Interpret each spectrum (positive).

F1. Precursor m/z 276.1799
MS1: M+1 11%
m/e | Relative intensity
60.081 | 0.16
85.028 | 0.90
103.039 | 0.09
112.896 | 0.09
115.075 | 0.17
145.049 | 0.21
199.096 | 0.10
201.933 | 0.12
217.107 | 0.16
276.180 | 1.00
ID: CAR 6:0;O, C13H25NO5, [M+H]+; acylcarnitine by its class-specific fragments. RT 2.0 min. Collision energy 27.5.
Peak assignments: m/z 60.081 C3H10N+; m/z 85.028 C4H5O2+ (loss of C9H21NO3); m/z 103.039 C4H7O3+ (loss of C9H19NO2); m/z 115.075 C6H11O2+ (loss of C7H15NO3); m/z 145.049 C6H9O4+ (loss of C7H17NO); m/z 199.096 C10H15O4+ (loss of C3H11NO); m/z 217.107 C10H17O5+ (loss of C3H9N); m/z 276.180 C13H26NO5+ (precursor)

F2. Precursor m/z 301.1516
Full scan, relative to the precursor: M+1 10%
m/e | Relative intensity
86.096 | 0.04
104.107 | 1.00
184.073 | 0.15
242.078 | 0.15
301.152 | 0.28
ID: Ion C10H26N2O6P+; neutral C10H25N2O6P, RDBE 0; structure open. RT 1.8 min. Collision energy 27.5.
Peak assignments: m/z 86.096 C5H12N+; m/z 104.107 C5H14NO+ (loss of C5H12NO5P); m/z 242.078 C7H17NO6P+ (loss of C3H9N); m/z 301.152 C10H26N2O6P+ (precursor)

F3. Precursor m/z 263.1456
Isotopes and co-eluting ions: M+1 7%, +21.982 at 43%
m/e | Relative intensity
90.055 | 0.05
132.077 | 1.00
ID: Composition C8H19N6O4+; not identified further. Likely class: Carboxylic acids and derivatives. RT 2.0 min. Collision energy 27.5.
Peak assignments: m/z 90.055 C3H8NO2+ (loss of C5H11N5O2); m/z 132.077 C4H10N3O2+ (loss of C4H9N3O2)

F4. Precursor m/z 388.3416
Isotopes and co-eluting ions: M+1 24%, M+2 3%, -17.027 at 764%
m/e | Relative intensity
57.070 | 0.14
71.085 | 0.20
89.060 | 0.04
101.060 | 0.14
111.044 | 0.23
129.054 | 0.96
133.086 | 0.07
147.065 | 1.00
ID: Composition C22H46NO4+; not identified further. Likely class: Fatty Acyls. RT 0.6 min. Collision energy 27.5.
Peak assignments: m/z 57.070 C4H9+; m/z 71.085 C5H11+; m/z 101.060 C5H9O2+; m/z 111.044 C6H7O2+; m/z 129.054 C6H9O3+; m/z 147.065 C6H11O4+

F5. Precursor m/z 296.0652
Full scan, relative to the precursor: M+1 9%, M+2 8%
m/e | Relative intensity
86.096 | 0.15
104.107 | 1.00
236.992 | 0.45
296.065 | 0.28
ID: Best structure, with high confidence: Glycero-3-phosphocholine, C[N+](C)(C)CCOP(=O)([O-])OCC(O)CO (C8H20NO6P, [M+K]+). Likely class: Glycerophospholipids. RT 1.9 min. Collision energy 27.5.
Peak assignments: m/z 86.096 C5H12N+; m/z 104.107 C5H14NO+ choline; m/z 236.992 C5H11KO6P+ (piece *CCOP(=O)([O-])OCC(O)CO); m/z 296.065 C8H20KNO6P+ (precursor)
Chance of each structure for C8H20NO6P [M+K]+: 95% Glycero-3-phosphocholine, C[N+](C)(C)CCOP(=O)([O-])OCC(O)CO; 5% none of these

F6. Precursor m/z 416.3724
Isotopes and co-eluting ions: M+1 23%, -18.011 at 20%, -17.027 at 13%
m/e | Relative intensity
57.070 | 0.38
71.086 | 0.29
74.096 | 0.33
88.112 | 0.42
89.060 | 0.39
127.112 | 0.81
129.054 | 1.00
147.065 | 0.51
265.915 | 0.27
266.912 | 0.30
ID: Tentative composition C24H50NO4+. RT 0.1 min. Collision energy 27.5.
Peak assignments: m/z 57.070 C4H9+; m/z 71.086 C5H11+; m/z 127.112 C8H15O+; m/z 129.054 C6H9O3+; m/z 147.065 C6H11O4+

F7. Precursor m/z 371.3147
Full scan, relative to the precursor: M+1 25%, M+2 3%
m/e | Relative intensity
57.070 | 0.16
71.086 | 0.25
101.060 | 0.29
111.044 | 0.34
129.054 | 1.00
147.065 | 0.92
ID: Level 2: Di(2-ethylhexyl) adipate | C22H42O4 | [M+H]+ | CCCCC(CC)COC(=O)CCCCC(=O)OCC(CC)CCCC. Compound class: Lipids and lipid-like molecules / Fatty Acyls. RT 0.2 min. Collision energy 27.5.
Peak assignments: m/z 57.070 C4H9+ (piece *CCCC); m/z 71.086 C5H11+; m/z 101.060 C5H9O2+; m/z 111.044 C6H7O2+; m/z 129.054 C6H9O3+; m/z 147.065 C6H11O4+

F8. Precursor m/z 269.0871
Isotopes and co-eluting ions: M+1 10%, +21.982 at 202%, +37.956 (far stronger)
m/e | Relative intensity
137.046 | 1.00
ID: Best structure, with high confidence: Inosine, O=c1nc[nH]c2c1ncn2C1OC(CO)C(O)C1O (C10H12N4O5, [M+H]+). Likely class: Purine nucleosides. RT 2.0 min. Collision energy 27.5.
Peak assignments: m/z 137.046 C5H5N4O+ (piece *n1cnc2c(=O)nc[nH]c21)
Chance of each structure for C10H12N4O5 [M+H]+: 90% Inosine, O=c1nc[nH]c2c1ncn2C1OC(CO)C(O)C1O; 10% none of these

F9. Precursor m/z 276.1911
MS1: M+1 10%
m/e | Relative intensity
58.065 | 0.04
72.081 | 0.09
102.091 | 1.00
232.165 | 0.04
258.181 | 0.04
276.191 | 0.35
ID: C12H26N3O4+; most likely C12H25N3O4 as [M+H]+. No structure assigned. Likely class: Carboxylic acids and derivatives. RT 1.8 min. Collision energy 27.5.
Peak assignments: m/z 72.081 C4H10N+; m/z 102.091 C5H12NO+ (loss of C7H14N2O3); m/z 232.165 C10H22N3O3+ (loss of C2H4O); m/z 276.191 C12H26N3O4+ (precursor)

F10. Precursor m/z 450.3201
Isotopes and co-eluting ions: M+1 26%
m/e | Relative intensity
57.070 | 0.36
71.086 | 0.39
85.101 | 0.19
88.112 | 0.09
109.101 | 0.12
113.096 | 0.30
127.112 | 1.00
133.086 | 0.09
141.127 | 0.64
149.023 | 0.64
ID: Composition C26H44NO5+; not identified further. RT 0.1 min. Collision energy 27.5.
Peak assignments: m/z 57.070 C4H9+; m/z 71.086 C5H11+; m/z 85.101 C6H13+; m/z 109.101 C8H13+; m/z 113.096 C7H13O+; m/z 127.112 C8H15O+; m/z 141.127 C9H17O+; m/z 149.023 C8H5O3+

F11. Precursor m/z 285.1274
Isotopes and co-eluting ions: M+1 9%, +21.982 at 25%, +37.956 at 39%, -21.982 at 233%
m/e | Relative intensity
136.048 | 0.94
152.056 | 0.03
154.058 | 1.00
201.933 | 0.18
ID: Composition C8H18N6NaO4+; not identified further. This ion alone may not settle the call. RT 2.0 min. Collision energy 27.5.
Peak assignments: m/z 136.048 C4H7N3NaO+ (loss of C4H11N3O3); m/z 154.058 C4H9N3NaO2+ (loss of C4H9N3O2)

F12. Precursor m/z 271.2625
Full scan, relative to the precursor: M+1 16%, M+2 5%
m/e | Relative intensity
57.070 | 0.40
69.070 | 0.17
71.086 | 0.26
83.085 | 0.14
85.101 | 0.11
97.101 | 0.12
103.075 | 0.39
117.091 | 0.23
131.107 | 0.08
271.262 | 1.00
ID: C17H35O2+; most likely C17H34O2 as [M+H]+. No structure assigned. Likely class: Fatty Acyls. RT 0.0 min. Collision energy 27.5.
Peak assignments: m/z 57.070 C4H9+; m/z 69.070 C5H9+; m/z 71.086 C5H11+; m/z 83.085 C6H11+ (loss of C11H24O2); m/z 85.101 C6H13+ (loss of C11H22O2); m/z 97.101 C7H13+ (loss of C10H22O2); m/z 103.075 C5H11O2+ (loss of C12H24); m/z 117.091 C6H13O2+ (loss of C11H22); m/z 131.107 C7H15O2+ (loss of C10H20); m/z 271.262 C17H35O2+ (precursor)
Chance of each structure for C17H34O2 [M+H]+: 38% Methyl hexadecanoate, CCCCCCCCCCCCCCCC(=O)OC; 62% none of these

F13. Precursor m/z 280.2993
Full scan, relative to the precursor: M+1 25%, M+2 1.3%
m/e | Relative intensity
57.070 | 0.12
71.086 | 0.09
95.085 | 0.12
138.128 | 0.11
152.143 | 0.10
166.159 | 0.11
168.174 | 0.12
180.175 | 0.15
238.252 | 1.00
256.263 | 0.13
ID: Composition C19H38N+; not identified further. RT 0.0 min. Collision energy 27.5.
Peak assignments: m/z 57.070 C4H9+; m/z 71.086 C5H11+; m/z 95.085 C7H11+ (loss of C12H27N); m/z 138.128 C9H16N+ (loss of C10H22); m/z 152.143 C10H18N+ (loss of C9H20); m/z 166.159 C11H20N+ (loss of C8H18); m/z 168.174 C11H22N+ (loss of C8H16); m/z 180.175 C12H22N+ (loss of C7H16); m/z 238.252 C16H32N+ (loss of C3H6)

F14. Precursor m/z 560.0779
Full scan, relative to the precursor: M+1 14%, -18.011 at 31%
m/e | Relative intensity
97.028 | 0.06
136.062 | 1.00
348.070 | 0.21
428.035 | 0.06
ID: [M+H]+ of C15H23N5O14P2: Adenosine 5'-diphosphoribose, Nc1ncnc2c1ncn2C1OC(COP(=O)(O)OP(=O)(O)OCC(O)C(O)C(O)C=O)C(O)C1O, or an isomer much like it. Likely class: Purine nucleotides. RT 1.8 min. Collision energy 27.5.
Peak assignments: m/z 97.028 C5H5O2+; m/z 136.062 C5H6N5+; m/z 348.070 C10H15N5O7P+
Chance of each structure for C15H23N5O14P2 [M+H]+: 13% Adenosine 5'-diphosphoribose, Nc1ncnc2c1ncn2C1OC(COP(=O)(O)OP(=O)(O)OCC2OC(O)C(O)C2O)C(O)C1O; 87% none of these

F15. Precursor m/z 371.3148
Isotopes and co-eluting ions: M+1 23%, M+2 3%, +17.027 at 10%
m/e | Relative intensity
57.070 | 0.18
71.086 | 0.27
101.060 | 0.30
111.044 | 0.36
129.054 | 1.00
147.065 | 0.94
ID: Di(2-ethylhexyl) adipate, C22H42O4, [M+H]+, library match (level 2). SMILES C(OC(=O)CCCCC(=O)OCC(CC)CCCC)C(CC)CCCC. Class: Lipids and lipid-like molecules > Fatty Acyls. RT 0.5 min. Collision energy 27.5.
Peak assignments: m/z 57.070 C4H9+ (piece *CCCC); m/z 71.086 C5H11+; m/z 101.060 C5H9O2+; m/z 111.044 C6H7O2+; m/z 129.054 C6H9O3+; m/z 147.065 C6H11O4+

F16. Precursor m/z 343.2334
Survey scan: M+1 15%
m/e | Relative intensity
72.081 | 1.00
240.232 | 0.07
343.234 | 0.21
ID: Composition C16H31N4O4+; not identified further. RT 1.8 min. Collision energy 27.5.
Peak assignments: m/z 72.081 C4H10N+; m/z 240.232 C15H30NO+ (loss of CHN3O3); m/z 343.234 C16H31N4O4+ (precursor)

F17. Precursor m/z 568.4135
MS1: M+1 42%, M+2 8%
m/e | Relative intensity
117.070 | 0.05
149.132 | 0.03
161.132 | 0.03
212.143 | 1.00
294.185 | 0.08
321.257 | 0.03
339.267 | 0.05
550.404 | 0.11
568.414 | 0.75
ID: Tentative composition C39H54NO2+. Likely class: Steroids and steroid derivatives. RT 0.1 min. Collision energy 27.5.
Peak assignments: m/z 117.070 C9H9+; m/z 212.143 C15H18N+; m/z 294.185 C20H24NO+; m/z 339.267 C24H35O+; m/z 550.404 C39H52NO+ (loss of H2O); m/z 568.414 C39H54NO2+ (precursor)

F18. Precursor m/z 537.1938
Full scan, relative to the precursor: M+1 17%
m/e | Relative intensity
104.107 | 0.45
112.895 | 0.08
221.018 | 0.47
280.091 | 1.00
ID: Composition C16H40N2NaO12P2+; not identified further. Likely class: Glycerophospholipids. RT 1.9 min. Collision energy 27.5.
Peak assignments: m/z 104.107 C5H14NO+; m/z 280.091 C8H20NNaO6P+

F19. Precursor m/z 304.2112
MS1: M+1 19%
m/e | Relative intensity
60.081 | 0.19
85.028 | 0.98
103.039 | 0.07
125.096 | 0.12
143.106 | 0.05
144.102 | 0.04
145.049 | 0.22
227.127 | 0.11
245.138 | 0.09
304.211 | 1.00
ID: acylcarnitine; CAR 8:0;O; C15H29NO5; [M+H]+. Only the carbons, unsaturation and extra oxygens of the chain are known. RT 2.1 min. Collision energy 27.5.
Peak assignments: m/z 60.081 C3H10N+; m/z 85.028 C4H5O2+; m/z 103.039 C4H7O3+; m/z 125.096 C8H13O+ (loss of C7H17NO4); m/z 143.106 C8H15O2+ (loss of C7H15NO3); m/z 144.102 C7H14NO2+ (loss of C8H16O3); m/z 145.049 C6H9O4+ (loss of C9H21NO); m/z 227.127 C12H19O4+ (loss of C3H11NO); m/z 245.138 C12H21O5+ (loss of C3H9N); m/z 304.211 C15H30NO5+ (precursor)

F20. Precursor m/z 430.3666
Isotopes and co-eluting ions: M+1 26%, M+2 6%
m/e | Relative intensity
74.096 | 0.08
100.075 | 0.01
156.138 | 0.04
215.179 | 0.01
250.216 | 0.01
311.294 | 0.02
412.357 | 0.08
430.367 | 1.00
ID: Composition C28H48NO2+; not identified further. RT 0.1 min. Collision energy 27.5.
Peak assignments: m/z 74.096 C4H12N+; m/z 100.075 C5H10NO+; m/z 156.138 C9H18NO+; m/z 215.179 C16H23+; m/z 250.216 C16H28NO+ (loss of C12H20O); m/z 311.294 C20H39O2+ (loss of C8H9N); m/z 412.357 C28H46NO+ (loss of H2O); m/z 430.367 C28H48NO2+ (precursor)

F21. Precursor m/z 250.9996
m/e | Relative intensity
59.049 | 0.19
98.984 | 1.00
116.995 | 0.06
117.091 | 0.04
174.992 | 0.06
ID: C6H14Cl2O4P+; most likely C6H13Cl2O4P as [M+H]+. No structure assigned. Likely class: Organic phosphoric acids and derivatives. RT 0.1 min. Collision energy 27.5.
Peak assignments: m/z 59.049 C3H7O+ (loss of C3H7Cl2O3P)
Chance of each structure for C6H13Cl2O4P [M+H]+: 51% Bis-(1-chloro-2-propyl) phosphate, CC(CCl)OP(=O)(O)OC(C)CCl; 49% none of these

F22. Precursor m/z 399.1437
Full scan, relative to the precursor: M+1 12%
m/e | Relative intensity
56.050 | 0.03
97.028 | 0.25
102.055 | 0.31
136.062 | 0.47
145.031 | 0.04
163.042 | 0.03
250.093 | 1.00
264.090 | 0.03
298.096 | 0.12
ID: [M+H]+ of S-adenosyl-L-methionine (C15H22N6O5S); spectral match. C[S+](CCC(N)C(=O)[O-])CC1OC(n2cnc3c(N)ncnc32)C(O)C1O. Compound class: Nucleosides, nucleotides, and analogues / 5-deoxyribonucleosides. RT 1.9 min. Collision energy 27.5.
Peak assignments: m/z 56.050 C3H6N+; m/z 97.028 C5H5O2+; m/z 102.055 C4H8NO2+; m/z 136.062 C5H6N5+ protonated adenine; m/z 145.031 C6H9O2S+; m/z 163.042 C6H11O3S+; m/z 250.093 C10H12N5O3+ (piece *CC1OC(n2cnc3c(N)ncnc32)C(O)C1O); m/z 298.096 C11H16N5O3S+ (loss of C4H7NO2)

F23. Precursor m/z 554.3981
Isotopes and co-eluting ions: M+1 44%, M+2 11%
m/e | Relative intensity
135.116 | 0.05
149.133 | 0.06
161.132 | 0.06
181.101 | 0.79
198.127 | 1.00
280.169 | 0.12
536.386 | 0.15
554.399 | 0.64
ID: Formula only (level 4): ion C38H52NO2+; adduct uncertain. RT 0.1 min. Collision energy 27.5.
Peak assignments: m/z 135.116 C10H15+; m/z 149.133 C11H17+; m/z 161.132 C12H17+; m/z 181.101 C14H13+; m/z 198.127 C14H16N+; m/z 280.169 C19H22NO+; m/z 536.386 C38H50NO+ (loss of H2O); m/z 554.399 C38H52NO2+ (precursor)

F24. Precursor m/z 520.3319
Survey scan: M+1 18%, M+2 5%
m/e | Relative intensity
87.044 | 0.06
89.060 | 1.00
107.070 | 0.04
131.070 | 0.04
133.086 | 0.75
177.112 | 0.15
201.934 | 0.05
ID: Level 2: undecaethylene glycol | C22H46O12 | [M+NH4]+ | OCCOCCOCCOCCOCCOCCOCCOCCOCCOCCOCCO. Belongs to Organic oxygen compounds > Organooxygen compounds. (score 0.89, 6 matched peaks). RT 2.1 min. Collision energy 27.5.
Peak assignments: m/z 87.044 C4H7O2+; m/z 89.060 C4H9O2+ (piece *CCOCCO); m/z 131.070 C6H11O3+; m/z 133.086 C6H13O3+ (piece *CCOCCOCCO); m/z 177.112 C8H17O4+ (piece *CCOCCOCCOCCO)

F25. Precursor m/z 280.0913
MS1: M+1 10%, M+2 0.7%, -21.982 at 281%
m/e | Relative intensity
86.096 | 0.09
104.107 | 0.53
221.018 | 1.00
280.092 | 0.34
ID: Best structure, with high confidence: Glycero-3-phosphocholine, C[N+](C)(C)CCOP(=O)([O-])OCC(O)CO (C8H20NO6P, [M+Na]+). Likely class: Glycerophospholipids. RT 1.9 min. Collision energy 27.5.
Peak assignments: m/z 86.096 C5H12N+ (loss of C3H8NaO6P); m/z 104.107 C5H14NO+ choline; m/z 221.018 C5H11NaO6P+ (piece *CCOP(=O)([O-])OCC(O)CO); m/z 280.092 C8H20NNaO6P+ (precursor)
Chance of each structure for C8H20NO6P [M+Na]+: 98% Glycero-3-phosphocholine, C[N+](C)(C)CCOP(=O)([O-])OCC(O)CO; 2% none of these

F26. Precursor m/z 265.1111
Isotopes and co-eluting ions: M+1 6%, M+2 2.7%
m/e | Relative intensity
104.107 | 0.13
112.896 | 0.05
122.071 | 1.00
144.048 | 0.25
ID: Composition C12H17N4OS+; not identified further. Likely class: Diazines. RT 1.9 min. Collision energy 27.5.
Peak assignments: m/z 122.071 C6H8N3+ (loss of C6H9NOS); m/z 144.048 C6H10NOS+ (loss of C6H7N3)

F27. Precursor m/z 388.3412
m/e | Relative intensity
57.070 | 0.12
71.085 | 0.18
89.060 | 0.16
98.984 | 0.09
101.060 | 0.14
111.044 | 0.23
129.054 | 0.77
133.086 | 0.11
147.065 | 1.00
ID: [M+NH4]+ of C22H42O4: Di(2-ethylhexyl) adipate, CCCCC(CC)COC(=O)CCCCC(=O)OCC(CC)CCCC, or an isomer much like it. Likely class: Fatty Acyls. RT 0.1 min. Collision energy 27.5.
Peak assignments: m/z 57.070 C4H9+; m/z 71.085 C5H11+; m/z 101.060 C5H9O2+; m/z 111.044 C6H7O2+; m/z 129.054 C6H9O3+; m/z 147.065 C6H11O4+
Chance of each structure for C22H42O4 [M+NH4]+: 46% Di(2-ethylhexyl) adipate, CCCCC(CC)COC(=O)CCCCC(=O)OCC(CC)CCCC; 54% none of these

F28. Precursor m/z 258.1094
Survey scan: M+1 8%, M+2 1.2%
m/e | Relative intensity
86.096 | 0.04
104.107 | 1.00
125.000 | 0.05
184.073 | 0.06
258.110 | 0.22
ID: Glycero-3-phosphocholine, C8H21NO6P, [M]+, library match (level 2). SMILES C[N+](C)(C)CCOP(=O)(O)OCC(O)CO. Class: Glycerophospholipids. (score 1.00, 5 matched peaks). RT 1.9 min. Collision energy 27.5.
Peak assignments: m/z 86.096 C5H12N+ (loss of C3H9O6P); m/z 104.107 C5H14NO+ (loss of C3H7O5P); m/z 125.000 C2H6O4P+ (loss of C6H15NO2); m/z 258.110 C8H21NO6P+ (precursor)

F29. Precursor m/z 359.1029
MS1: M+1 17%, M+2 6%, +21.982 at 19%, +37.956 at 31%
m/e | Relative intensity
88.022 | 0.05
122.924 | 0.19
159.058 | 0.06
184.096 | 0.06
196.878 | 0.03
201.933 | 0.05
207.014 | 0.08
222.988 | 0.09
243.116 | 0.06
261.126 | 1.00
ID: C11H24N2O7PS+; most likely C11H23N2O7PS as [M+H]+. No structure assigned. RT 1.9 min. Collision energy 27.5.
Peak assignments: m/z 88.022 C3H6NS+; m/z 159.058 C6H11N2OS+; m/z 184.096 C9H14NO3+ (loss of C2H10NO4PS); m/z 261.126 C11H21N2O3S+ (loss of H3PO4)
Chance of each structure for C11H23N2O7PS [M+H]+: 45% Phosphopantetheine, CC(C)(COP(=O)(O)O)C(O)C(=O)NCCC(=O)NCCS; 9% 4'-Phosphopantetheine, CC(C)(COO[PH](=O)O)C(O)C(=O)NCCC(=O)NCCS; 46% none of these

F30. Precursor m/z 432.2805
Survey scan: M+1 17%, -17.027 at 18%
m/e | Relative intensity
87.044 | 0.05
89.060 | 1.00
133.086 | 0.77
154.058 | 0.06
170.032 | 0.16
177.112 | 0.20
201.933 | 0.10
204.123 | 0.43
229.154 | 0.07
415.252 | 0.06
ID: Composition C18H42NO10+; not identified further. Likely class: Organooxygen compounds. RT 2.1 min. Collision energy 27.5.
Peak assignments: m/z 87.044 C4H7O2+; m/z 89.060 C4H9O2+; m/z 133.086 C6H13O3+; m/z 177.112 C8H17O4+; m/z 204.123 C9H18NO4+; m/z 415.252 C18H39O10+ (loss of NH3)

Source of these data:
Acquired on: Thermo Q Exactive Orbitrap
Method: positive mode
Run type: pooled QC
This injection: material: Heart; treatment: Control Diet; sample source: Heart; genotype: CHCHD10 S55L Het
Project: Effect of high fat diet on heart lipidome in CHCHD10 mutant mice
